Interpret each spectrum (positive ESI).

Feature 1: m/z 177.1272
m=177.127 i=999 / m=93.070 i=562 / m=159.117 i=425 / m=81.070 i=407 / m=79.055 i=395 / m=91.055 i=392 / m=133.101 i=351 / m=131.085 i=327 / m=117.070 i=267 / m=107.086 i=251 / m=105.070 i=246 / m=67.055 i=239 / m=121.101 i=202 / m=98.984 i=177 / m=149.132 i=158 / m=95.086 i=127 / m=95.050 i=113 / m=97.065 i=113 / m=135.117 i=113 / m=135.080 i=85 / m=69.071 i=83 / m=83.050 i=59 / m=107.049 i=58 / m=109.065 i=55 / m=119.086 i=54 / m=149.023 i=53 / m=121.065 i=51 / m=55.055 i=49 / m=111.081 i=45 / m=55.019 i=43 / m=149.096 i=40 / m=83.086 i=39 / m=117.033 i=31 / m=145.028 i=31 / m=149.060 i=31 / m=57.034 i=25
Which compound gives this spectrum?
The ion is C12H17O+. Collision energy 27.5.
Assigned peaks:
- 177.127 C12H17O+ (precursor)
- 159.117 C12H15+
- 149.132 C11H17+
- 149.096 C10H13O+
- 135.117 C10H15+
- 135.080 C9H11O+
- 133.101 C10H13+
- 131.085 C10H11+
- 121.101 C9H13+
- 121.065 C8H9O+
- 119.086 C9H11+
- 117.070 C9H9+
- 111.081 C7H11O+
- 109.065 C7H9O+
- 107.086 C8H11+
- 107.049 C7H7O+
- 105.070 C8H9+
- 97.065 C6H9O+
- 95.086 C7H11+
- 95.050 C6H7O+
- 93.070 C7H9+
- 91.055 C7H7+
- 83.086 C6H11+
- 83.050 C5H7O+
- 81.070 C6H9+
- 79.055 C6H7+
- 69.071 C5H9+
- 67.055 C5H7+
- 57.034 C3H5O+
- 55.055 C4H7+
- 55.019 C3H3O+

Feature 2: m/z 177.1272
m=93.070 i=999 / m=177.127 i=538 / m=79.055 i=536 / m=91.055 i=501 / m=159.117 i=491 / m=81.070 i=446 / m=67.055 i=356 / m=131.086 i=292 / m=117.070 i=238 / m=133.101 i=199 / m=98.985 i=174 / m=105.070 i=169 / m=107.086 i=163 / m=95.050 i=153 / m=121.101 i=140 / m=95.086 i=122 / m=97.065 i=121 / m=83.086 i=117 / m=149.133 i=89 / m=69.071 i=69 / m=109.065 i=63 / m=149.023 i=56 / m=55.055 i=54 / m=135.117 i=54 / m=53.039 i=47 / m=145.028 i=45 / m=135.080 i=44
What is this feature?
The ion is C12H17O+. Collision energy 27.5.
Assigned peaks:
- 177.127 C12H17O+ (precursor)
- 159.117 C12H15+
- 149.133 C11H17+
- 135.117 C10H15+
- 135.080 C9H11O+
- 133.101 C10H13+
- 131.086 C10H11+
- 121.101 C9H13+
- 117.070 C9H9+
- 109.065 C7H9O+
- 107.086 C8H11+
- 105.070 C8H9+
- 97.065 C6H9O+
- 95.086 C7H11+
- 95.050 C6H7O+
- 93.070 C7H9+
- 91.055 C7H7+
- 83.086 C6H11+
- 81.070 C6H9+
- 79.055 C6H7+
- 69.071 C5H9+
- 67.055 C5H7+
- 55.055 C4H7+
- 53.039 C4H5+

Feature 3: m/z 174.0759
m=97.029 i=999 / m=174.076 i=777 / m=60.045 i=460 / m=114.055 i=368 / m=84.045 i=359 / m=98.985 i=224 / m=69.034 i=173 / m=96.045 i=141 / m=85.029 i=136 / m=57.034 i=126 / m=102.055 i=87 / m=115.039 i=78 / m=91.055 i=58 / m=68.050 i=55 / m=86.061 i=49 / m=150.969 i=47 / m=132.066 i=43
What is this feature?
The ion is C7H12NO4+. Collision energy 27.5.
Assigned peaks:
- 174.076 C7H12NO4+ (precursor)
- 132.066 C5H10NO3+
- 115.039 C5H7O3+
- 114.055 C5H8NO2+
- 102.055 C4H8NO2+
- 97.029 C5H5O2+
- 96.045 C5H6NO+
- 86.061 C4H8NO+
- 85.029 C4H5O2+
- 84.045 C4H6NO+
- 69.034 C4H5O+
- 68.050 C4H6N+
- 60.045 C2H6NO+
- 57.034 C3H5O+

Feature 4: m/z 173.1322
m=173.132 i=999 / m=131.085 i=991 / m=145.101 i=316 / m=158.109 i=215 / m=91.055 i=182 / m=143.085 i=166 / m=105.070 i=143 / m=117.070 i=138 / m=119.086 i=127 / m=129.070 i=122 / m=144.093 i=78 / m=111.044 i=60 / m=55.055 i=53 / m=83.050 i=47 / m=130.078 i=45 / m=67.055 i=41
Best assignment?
The ion is C13H17+. Collision energy 27.5.
Assigned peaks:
- 173.132 C13H17+ (precursor)
- 158.109 C12H14+•
- 145.101 C11H13+
- 143.085 C11H11+
- 131.085 C10H11+
- 129.070 C10H9+
- 119.086 C9H11+
- 117.070 C9H9+
- 105.070 C8H9+
- 91.055 C7H7+
- 67.055 C5H7+
- 55.055 C4H7+

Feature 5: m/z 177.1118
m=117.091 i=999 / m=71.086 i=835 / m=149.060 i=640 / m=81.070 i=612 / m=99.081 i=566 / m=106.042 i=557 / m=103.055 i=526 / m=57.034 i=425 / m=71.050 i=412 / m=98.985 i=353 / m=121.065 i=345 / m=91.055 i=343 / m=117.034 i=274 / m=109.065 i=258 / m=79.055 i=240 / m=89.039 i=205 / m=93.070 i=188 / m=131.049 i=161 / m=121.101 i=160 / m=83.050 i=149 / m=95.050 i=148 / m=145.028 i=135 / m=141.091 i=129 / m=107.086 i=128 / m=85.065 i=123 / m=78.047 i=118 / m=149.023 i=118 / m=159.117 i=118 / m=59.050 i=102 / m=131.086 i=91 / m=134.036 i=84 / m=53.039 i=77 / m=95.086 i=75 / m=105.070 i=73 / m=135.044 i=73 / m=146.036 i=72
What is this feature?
The ion is C8H17O4+. Collision energy 27.5.
Assigned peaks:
- 141.091 C8H13O2+
- 117.091 C6H13O2+
- 109.065 C7H9O+
- 105.070 C8H9+
- 99.081 C6H11O+
- 95.086 C7H11+
- 95.050 C6H7O+
- 93.070 C7H9+
- 91.055 C7H7+
- 89.039 C7H5+
- 85.065 C5H9O+
- 83.050 C5H7O+
- 81.070 C6H9+
- 79.055 C6H7+
- 78.047 C6H6+•
- 71.086 C5H11+
- 71.050 C4H7O+
- 59.050 C3H7O+
- 57.034 C3H5O+
- 53.039 C4H5+

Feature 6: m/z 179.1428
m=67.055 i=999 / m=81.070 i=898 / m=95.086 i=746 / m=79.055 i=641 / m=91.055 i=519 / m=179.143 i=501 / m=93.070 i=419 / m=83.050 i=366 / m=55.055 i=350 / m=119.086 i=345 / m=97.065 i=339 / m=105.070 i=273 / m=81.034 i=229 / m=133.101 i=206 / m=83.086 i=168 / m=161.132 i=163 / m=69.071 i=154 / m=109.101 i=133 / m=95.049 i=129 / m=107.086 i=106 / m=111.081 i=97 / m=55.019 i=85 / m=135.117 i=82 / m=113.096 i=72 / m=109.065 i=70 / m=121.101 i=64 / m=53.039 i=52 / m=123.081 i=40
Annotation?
The ion is C12H19O+. Collision energy 27.5.
Assigned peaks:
- 179.143 C12H19O+ (precursor)
- 161.132 C12H17+
- 135.117 C10H15+
- 133.101 C10H13+
- 123.081 C8H11O+
- 121.101 C9H13+
- 119.086 C9H11+
- 113.096 C7H13O+
- 111.081 C7H11O+
- 109.101 C8H13+
- 109.065 C7H9O+
- 107.086 C8H11+
- 105.070 C8H9+
- 97.065 C6H9O+
- 95.086 C7H11+
- 95.049 C6H7O+
- 93.070 C7H9+
- 91.055 C7H7+
- 83.086 C6H11+
- 83.050 C5H7O+
- 81.070 C6H9+
- 81.034 C5H5O+
- 79.055 C6H7+
- 69.071 C5H9+
- 67.055 C5H7+
- 55.055 C4H7+
- 55.019 C3H3O+
- 53.039 C4H5+

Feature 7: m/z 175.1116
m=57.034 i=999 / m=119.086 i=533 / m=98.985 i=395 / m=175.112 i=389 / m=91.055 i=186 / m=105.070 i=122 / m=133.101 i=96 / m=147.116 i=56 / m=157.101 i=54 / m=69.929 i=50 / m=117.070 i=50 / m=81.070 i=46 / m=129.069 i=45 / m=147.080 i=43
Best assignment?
The ion is C12H15O+. Collision energy 27.5.
Assigned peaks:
- 175.112 C12H15O+ (precursor)
- 157.101 C12H13+
- 147.116 C11H15+
- 147.080 C10H11O+
- 133.101 C10H13+
- 129.069 C10H9+
- 119.086 C9H11+
- 117.070 C9H9+
- 105.070 C8H9+
- 91.055 C7H7+
- 81.070 C6H9+
- 57.034 C3H5O+

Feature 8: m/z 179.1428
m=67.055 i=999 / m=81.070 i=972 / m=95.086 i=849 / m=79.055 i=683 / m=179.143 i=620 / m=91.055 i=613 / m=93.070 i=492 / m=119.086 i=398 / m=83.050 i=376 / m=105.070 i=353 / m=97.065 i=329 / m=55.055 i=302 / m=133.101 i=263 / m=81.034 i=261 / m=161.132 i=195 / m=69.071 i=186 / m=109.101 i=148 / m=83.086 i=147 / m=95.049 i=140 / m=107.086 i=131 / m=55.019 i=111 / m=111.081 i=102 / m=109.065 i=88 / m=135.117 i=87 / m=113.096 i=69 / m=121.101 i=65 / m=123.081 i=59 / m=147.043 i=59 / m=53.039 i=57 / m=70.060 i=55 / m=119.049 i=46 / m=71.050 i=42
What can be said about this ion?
The ion is C12H19O+. Collision energy 27.5.
Assigned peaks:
- 179.143 C12H19O+ (precursor)
- 161.132 C12H17+
- 135.117 C10H15+
- 133.101 C10H13+
- 123.081 C8H11O+
- 121.101 C9H13+
- 119.086 C9H11+
- 113.096 C7H13O+
- 111.081 C7H11O+
- 109.101 C8H13+
- 109.065 C7H9O+
- 107.086 C8H11+
- 105.070 C8H9+
- 97.065 C6H9O+
- 95.086 C7H11+
- 95.049 C6H7O+
- 93.070 C7H9+
- 91.055 C7H7+
- 83.086 C6H11+
- 83.050 C5H7O+
- 81.070 C6H9+
- 81.034 C5H5O+
- 79.055 C6H7+
- 71.050 C4H7O+
- 69.071 C5H9+
- 67.055 C5H7+
- 55.055 C4H7+
- 55.019 C3H3O+
- 53.039 C4H5+

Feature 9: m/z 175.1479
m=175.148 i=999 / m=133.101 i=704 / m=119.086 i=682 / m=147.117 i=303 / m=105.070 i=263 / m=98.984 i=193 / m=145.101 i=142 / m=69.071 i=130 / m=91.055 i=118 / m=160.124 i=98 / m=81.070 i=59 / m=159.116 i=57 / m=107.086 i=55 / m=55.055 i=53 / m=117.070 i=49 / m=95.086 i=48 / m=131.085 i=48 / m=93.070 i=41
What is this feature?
The ion is C13H19+. Collision energy 27.5.
Ranked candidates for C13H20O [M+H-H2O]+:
- 2,5,5-trimethyl-1,3,6,7-tetrahydronaphthalen-2-ol, CC1(O)CC=C2C(=CCCC2(C)C)C1 12%
- CC1=CC2=CC(O)CC(C)(C)C2CC1 (in silico) 3%
- none of these 85%
Assigned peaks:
- 175.148 C13H19+ (precursor)
- 160.124 C12H16+•
- 159.116 C12H15+
- 147.117 C11H15+
- 145.101 C11H13+
- 133.101 C10H13+
- 131.085 C10H11+
- 119.086 C9H11+
- 117.070 C9H9+
- 107.086 C8H11+
- 105.070 C8H9+
- 95.086 C7H11+
- 93.070 C7H9+
- 91.055 C7H7+
- 81.070 C6H9+
- 69.071 C5H9+
- 55.055 C4H7+

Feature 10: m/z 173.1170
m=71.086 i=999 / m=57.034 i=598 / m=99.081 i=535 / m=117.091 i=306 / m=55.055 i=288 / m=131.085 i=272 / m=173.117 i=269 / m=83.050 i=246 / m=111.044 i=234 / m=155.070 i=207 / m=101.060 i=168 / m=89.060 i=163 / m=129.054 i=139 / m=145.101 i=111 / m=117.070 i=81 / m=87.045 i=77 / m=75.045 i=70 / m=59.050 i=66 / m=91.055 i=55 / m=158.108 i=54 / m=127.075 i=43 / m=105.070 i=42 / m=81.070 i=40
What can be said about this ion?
The ion is C9H17O3+. Collision energy 27.5.
Assigned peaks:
- 173.117 C9H17O3+ (precursor)
- 129.054 C6H9O3+
- 127.075 C7H11O2+
- 117.091 C6H13O2+
- 111.044 C6H7O2+
- 105.070 C8H9+
- 101.060 C5H9O2+
- 99.081 C6H11O+
- 91.055 C7H7+
- 89.060 C4H9O2+
- 87.045 C4H7O2+
- 83.050 C5H7O+
- 81.070 C6H9+
- 75.045 C3H7O2+
- 71.086 C5H11+
- 59.050 C3H7O+
- 57.034 C3H5O+
- 55.055 C4H7+

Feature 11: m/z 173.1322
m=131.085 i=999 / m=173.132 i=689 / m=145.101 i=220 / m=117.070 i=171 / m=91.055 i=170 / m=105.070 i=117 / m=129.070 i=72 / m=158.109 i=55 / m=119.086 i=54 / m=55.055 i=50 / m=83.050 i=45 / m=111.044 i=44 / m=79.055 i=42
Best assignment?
The ion is C13H17+. Collision energy 27.5.
Assigned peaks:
- 173.132 C13H17+ (precursor)
- 145.101 C11H13+
- 131.085 C10H11+
- 129.070 C10H9+
- 119.086 C9H11+
- 117.070 C9H9+
- 105.070 C8H9+
- 91.055 C7H7+
- 79.055 C6H7+
- 55.055 C4H7+

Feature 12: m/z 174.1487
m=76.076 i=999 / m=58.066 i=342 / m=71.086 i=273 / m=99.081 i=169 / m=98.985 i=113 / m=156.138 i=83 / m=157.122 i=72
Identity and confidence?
Likely formula C9H19NO2 ([M+H]+, ion C9H20NO2+). Class: Fatty Acyls. Collision energy 27.5.
Ranked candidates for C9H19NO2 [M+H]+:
- N-(2-hydroxypropyl)hexanamide, CCCCCC(=O)NCC(C)O 7%
- N-(3-hydroxypropyl)hexanamide, CCCCCC(=O)NCCCO 5%
- none of these 88%
Assigned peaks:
- 157.122 C9H17O2+
- 156.138 C9H18NO+
- 99.081 C6H11O+
- 76.076 C3H10NO+
- 71.086 C5H11+
- 58.066 C3H8N+

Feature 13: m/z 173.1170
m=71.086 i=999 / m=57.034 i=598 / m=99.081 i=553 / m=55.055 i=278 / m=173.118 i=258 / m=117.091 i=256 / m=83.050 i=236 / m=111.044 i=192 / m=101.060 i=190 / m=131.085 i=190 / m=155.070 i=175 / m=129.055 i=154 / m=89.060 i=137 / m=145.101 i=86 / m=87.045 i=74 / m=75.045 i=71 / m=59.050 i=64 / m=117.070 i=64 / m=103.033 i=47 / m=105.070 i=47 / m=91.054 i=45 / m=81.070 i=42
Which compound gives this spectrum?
The ion is C9H17O3+. Collision energy 27.5.
Assigned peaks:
- 173.118 C9H17O3+ (precursor)
- 129.055 C6H9O3+
- 117.091 C6H13O2+
- 111.044 C6H7O2+
- 105.070 C8H9+
- 101.060 C5H9O2+
- 99.081 C6H11O+
- 91.054 C7H7+
- 89.060 C4H9O2+
- 87.045 C4H7O2+
- 83.050 C5H7O+
- 81.070 C6H9+
- 75.045 C3H7O2+
- 71.086 C5H11+
- 59.050 C3H7O+
- 57.034 C3H5O+
- 55.055 C4H7+

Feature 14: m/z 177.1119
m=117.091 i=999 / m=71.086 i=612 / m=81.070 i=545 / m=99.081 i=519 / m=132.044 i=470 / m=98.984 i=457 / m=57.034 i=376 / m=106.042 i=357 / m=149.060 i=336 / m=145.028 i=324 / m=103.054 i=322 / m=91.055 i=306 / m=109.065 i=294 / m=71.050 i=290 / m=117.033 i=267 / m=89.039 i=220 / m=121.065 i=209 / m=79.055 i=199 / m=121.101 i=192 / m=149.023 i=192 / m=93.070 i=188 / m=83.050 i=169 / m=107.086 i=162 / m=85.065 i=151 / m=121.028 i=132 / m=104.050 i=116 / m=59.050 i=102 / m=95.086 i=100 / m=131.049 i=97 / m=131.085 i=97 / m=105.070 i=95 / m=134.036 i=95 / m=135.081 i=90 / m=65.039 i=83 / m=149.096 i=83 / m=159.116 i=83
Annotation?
Likely formula C8H16O4 ([M+H]+, ion C8H17O4+). Collision energy 27.5.
Assigned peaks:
- 117.091 C6H13O2+
- 109.065 C7H9O+
- 105.070 C8H9+
- 99.081 C6H11O+
- 95.086 C7H11+
- 93.070 C7H9+
- 91.055 C7H7+
- 89.039 C7H5+
- 85.065 C5H9O+
- 83.050 C5H7O+
- 81.070 C6H9+
- 79.055 C6H7+
- 71.086 C5H11+
- 71.050 C4H7O+
- 65.039 C5H5+
- 59.050 C3H7O+
- 57.034 C3H5O+

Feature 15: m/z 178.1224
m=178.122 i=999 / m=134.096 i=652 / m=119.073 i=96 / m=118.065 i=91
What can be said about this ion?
Likely formula C11H15NO ([M+H]+, ion C11H16NO+). Collision energy 27.5.
Assigned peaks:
- 178.122 C11H16NO+ (precursor)
- 134.096 C9H12N+
- 119.073 C8H9N+•
- 118.065 C8H8N+

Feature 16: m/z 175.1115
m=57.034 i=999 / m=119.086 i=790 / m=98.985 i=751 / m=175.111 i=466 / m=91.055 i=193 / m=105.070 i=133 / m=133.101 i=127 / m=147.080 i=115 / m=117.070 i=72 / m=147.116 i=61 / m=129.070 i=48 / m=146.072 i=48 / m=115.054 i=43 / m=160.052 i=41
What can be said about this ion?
The ion is C12H15O+. Collision energy 27.5.
Assigned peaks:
- 175.111 C12H15O+ (precursor)
- 147.116 C11H15+
- 147.080 C10H11O+
- 133.101 C10H13+
- 129.070 C10H9+
- 119.086 C9H11+
- 117.070 C9H9+
- 115.054 C9H7+
- 105.070 C8H9+
- 91.055 C7H7+
- 57.034 C3H5O+

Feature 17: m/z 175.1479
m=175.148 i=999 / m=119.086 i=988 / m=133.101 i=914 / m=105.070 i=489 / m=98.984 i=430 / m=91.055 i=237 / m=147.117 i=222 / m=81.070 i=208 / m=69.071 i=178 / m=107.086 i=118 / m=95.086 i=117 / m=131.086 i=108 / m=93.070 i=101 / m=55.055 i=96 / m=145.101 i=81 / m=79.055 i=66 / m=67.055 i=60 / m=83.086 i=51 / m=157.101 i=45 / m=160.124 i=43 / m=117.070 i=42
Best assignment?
The ion is C13H19+. Collision energy 27.5.
Ranked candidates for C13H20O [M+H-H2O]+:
- 2,5,5-trimethyl-1,3,6,7-tetrahydronaphthalen-2-ol, CC1(O)CC=C2C(=CCCC2(C)C)C1 12%
- CC1=CC2=CC(O)CC(C)(C)C2CC1 (in silico) 3%
- none of these 85%
Assigned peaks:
- 175.148 C13H19+ (precursor)
- 147.117 C11H15+
- 145.101 C11H13+
- 133.101 C10H13+
- 131.086 C10H11+
- 119.086 C9H11+
- 117.070 C9H9+
- 107.086 C8H11+
- 105.070 C8H9+
- 95.086 C7H11+
- 93.070 C7H9+
- 91.055 C7H7+
- 83.086 C6H11+
- 81.070 C6H9+
- 79.055 C6H7+
- 69.071 C5H9+
- 67.055 C5H7+
- 55.055 C4H7+

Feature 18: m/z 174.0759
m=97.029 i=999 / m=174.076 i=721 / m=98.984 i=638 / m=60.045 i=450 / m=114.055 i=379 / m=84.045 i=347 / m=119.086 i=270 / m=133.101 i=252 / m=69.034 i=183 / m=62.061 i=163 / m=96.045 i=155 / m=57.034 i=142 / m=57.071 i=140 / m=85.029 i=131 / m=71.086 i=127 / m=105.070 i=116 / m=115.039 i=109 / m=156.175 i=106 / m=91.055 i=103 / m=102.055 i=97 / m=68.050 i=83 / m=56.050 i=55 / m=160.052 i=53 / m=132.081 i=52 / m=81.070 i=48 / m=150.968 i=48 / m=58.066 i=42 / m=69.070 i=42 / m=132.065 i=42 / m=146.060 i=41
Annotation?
The ion is C7H12NO4+. Collision energy 27.5.
Assigned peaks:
- 174.076 C7H12NO4+ (precursor)
- 132.065 C5H10NO3+
- 115.039 C5H7O3+
- 114.055 C5H8NO2+
- 102.055 C4H8NO2+
- 97.029 C5H5O2+
- 96.045 C5H6NO+
- 85.029 C4H5O2+
- 84.045 C4H6NO+
- 81.070 C6H9+
- 71.086 C5H11+
- 69.070 C5H9+
- 69.034 C4H5O+
- 68.050 C4H6N+
- 62.061 C2H8NO+
- 60.045 C2H6NO+
- 58.066 C3H8N+
- 57.071 C4H9+
- 57.034 C3H5O+
- 56.050 C3H6N+

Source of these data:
Species named by the depositors: Bombax ceiba
Mass spectrometer: Q Exactive
Data set: Reference metabolome of Bombax ceiba, several tissues, redundant spectra removed
